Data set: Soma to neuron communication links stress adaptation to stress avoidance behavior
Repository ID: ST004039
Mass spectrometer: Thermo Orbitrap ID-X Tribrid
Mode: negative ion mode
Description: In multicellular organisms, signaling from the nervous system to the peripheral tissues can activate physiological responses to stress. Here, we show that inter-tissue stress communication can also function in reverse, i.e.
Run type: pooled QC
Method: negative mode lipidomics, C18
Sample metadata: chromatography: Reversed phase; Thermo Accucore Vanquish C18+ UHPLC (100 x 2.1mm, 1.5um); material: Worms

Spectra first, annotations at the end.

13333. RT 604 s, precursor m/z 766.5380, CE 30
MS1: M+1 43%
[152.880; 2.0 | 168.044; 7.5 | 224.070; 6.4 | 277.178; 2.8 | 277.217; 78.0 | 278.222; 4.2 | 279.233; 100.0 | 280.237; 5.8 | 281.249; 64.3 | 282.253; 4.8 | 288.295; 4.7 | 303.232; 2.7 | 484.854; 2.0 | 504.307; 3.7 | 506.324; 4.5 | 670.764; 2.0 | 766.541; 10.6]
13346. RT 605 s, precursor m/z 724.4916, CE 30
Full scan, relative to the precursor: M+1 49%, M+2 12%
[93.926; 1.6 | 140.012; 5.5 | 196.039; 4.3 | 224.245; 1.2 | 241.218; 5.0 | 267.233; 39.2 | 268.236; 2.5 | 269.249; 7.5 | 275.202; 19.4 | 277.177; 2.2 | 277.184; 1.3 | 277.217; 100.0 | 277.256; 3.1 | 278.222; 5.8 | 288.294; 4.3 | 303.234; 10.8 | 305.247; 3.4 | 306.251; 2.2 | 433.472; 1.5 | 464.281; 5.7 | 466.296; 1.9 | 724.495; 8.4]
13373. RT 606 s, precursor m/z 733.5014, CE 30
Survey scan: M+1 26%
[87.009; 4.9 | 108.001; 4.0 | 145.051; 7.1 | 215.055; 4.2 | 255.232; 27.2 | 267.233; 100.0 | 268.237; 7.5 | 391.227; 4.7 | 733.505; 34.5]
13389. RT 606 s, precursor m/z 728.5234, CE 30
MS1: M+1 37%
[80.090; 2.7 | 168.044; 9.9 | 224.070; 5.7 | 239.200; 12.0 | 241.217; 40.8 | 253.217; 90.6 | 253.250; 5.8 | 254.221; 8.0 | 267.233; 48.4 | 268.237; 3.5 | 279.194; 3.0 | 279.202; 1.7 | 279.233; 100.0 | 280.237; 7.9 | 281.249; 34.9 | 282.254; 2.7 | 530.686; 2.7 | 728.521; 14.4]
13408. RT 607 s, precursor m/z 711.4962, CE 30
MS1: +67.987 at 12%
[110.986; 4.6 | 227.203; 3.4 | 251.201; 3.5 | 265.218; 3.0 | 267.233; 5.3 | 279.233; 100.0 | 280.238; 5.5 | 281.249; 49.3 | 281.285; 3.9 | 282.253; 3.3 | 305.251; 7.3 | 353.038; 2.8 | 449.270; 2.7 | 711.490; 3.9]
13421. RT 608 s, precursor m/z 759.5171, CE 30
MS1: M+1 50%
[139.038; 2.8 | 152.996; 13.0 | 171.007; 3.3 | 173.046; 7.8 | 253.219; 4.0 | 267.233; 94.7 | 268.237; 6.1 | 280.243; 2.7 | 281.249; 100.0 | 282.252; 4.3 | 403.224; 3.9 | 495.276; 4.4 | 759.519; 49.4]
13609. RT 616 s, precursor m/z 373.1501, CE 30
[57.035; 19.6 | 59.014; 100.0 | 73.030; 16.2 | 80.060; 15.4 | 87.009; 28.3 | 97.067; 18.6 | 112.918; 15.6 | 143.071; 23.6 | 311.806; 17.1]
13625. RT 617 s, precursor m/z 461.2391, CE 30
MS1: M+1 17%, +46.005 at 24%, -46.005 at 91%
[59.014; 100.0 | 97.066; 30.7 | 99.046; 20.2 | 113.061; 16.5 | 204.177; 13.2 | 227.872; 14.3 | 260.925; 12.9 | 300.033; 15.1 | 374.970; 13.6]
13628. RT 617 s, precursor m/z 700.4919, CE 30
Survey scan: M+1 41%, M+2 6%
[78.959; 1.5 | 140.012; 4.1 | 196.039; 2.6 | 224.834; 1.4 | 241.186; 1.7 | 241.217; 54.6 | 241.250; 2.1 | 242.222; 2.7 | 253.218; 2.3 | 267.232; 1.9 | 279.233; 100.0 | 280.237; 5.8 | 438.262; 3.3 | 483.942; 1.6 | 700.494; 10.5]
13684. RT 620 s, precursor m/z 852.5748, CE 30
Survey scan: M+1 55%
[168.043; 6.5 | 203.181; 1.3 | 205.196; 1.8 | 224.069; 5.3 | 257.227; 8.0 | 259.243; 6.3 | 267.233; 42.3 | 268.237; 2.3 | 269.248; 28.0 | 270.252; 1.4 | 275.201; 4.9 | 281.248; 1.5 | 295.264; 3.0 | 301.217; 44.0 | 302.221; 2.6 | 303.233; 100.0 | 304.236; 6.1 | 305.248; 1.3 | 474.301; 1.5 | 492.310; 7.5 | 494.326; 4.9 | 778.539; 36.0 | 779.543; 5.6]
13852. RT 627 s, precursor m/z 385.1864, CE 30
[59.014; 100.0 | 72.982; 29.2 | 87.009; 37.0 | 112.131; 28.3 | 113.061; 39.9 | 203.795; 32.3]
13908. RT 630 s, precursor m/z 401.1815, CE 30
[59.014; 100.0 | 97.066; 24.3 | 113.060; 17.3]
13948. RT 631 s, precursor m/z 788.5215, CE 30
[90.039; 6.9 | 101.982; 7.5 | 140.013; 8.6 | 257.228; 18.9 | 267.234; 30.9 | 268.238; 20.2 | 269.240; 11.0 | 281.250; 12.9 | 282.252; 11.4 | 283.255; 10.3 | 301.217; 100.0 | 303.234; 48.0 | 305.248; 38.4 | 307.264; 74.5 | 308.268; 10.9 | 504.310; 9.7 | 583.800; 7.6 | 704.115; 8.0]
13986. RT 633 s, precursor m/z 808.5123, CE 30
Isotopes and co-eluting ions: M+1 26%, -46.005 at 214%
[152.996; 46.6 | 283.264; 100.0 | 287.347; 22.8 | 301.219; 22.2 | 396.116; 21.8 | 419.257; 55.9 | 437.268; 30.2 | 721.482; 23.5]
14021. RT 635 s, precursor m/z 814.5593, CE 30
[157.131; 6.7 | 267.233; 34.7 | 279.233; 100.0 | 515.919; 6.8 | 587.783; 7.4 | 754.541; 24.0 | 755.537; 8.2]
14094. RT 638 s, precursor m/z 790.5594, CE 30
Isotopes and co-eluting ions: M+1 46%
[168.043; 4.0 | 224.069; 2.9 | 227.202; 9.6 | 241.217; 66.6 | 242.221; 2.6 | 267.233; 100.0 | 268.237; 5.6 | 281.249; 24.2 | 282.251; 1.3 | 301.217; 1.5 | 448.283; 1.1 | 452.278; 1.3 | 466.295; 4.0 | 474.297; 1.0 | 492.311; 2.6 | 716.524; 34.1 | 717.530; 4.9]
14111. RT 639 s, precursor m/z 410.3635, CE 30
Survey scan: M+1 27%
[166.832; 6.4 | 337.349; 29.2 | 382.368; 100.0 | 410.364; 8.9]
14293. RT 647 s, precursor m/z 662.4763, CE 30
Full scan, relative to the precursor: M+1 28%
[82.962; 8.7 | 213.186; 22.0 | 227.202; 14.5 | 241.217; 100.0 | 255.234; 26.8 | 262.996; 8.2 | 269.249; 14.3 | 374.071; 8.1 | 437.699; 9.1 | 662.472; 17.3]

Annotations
13333 (766.5380): The ion is C43H77NO8P-.
13346 (724.4916): Head-group and chain ions give phosphatidylethanolamine: PE 17:1_18:3, C40H72NO8P, [M-H]-.
13373 (733.5014): Tentative composition C39H74O10P-.
13389 (728.5234): Ion C40H75NO8P-, likely [M-H]- of C40H76NO8P; structure open.
13408 (711.4962): Ion C40H72O8P-, likely [M-H]- of C40H73O8P; structure open.
Candidates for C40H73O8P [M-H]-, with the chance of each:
- CCCCCC=CCC=CCCCCCCCC(=O)OCC(COP(=O)(O)OC)OC(=O)CCCCCCCC=CCCCCCCCC (in silico): 10%
- CCCCCC=CCC=CCCCCCCCCCC(=O)OC(COC(=O)CCCCCCCC=CCCCCCC)COP(=O)(O)OC: 4%
- CCCCCC=CCC=CCCCCCCCC(=O)OC(COC(=O)CCCCCCCC=CCCCCCCC)COP(=O)(O)OCC: 3%
- not listed: 83%
13421 (759.5171): Head-group and chain ions give phosphatidylglycerol (or its isomer BMP): PG 17:1_18:1, C41H77O10P, [M-H]-.
13609 (373.1501): The ion is C17H25O9-.
13625 (461.2391): The ion is C22H37O10-.
13628 (700.4919): [M-H]- of PE 15:0_18:2, C38H72NO8P (rule-based lipid annotation).
13684 (852.5748): Level 3: PC 37:5 | C45H80NO8P | [M+CH3COO]-.
13852 (385.1864): The ion is C19H29O8-.
13908 (401.1815): The ion is C19H29O9-.
13948 (788.5215): Ion C45H75NO8P-, likely [M-H]- of C45H76NO8P; structure open. Likely class: Glycerophospholipids.
13986 (808.5123): Fragments are those of a phosphatidylserine. Mass fits PS 18:0_20:5, C44H76NO10P, as [M-H]-.
14021 (814.5593): Lipid: PC 17:1_18:2 (C43H80NO8P, [M+HCOO]-).
14094 (790.5594): [M+CH3COO]- of PC 15:0_17:1, C40H78NO8P (rule-based lipid annotation).
14111 (410.3635): The ion is C25H48NO3-.
14293 (662.4763): The ion is C35H69NO8P-. Likely class: Glycerophospholipids.
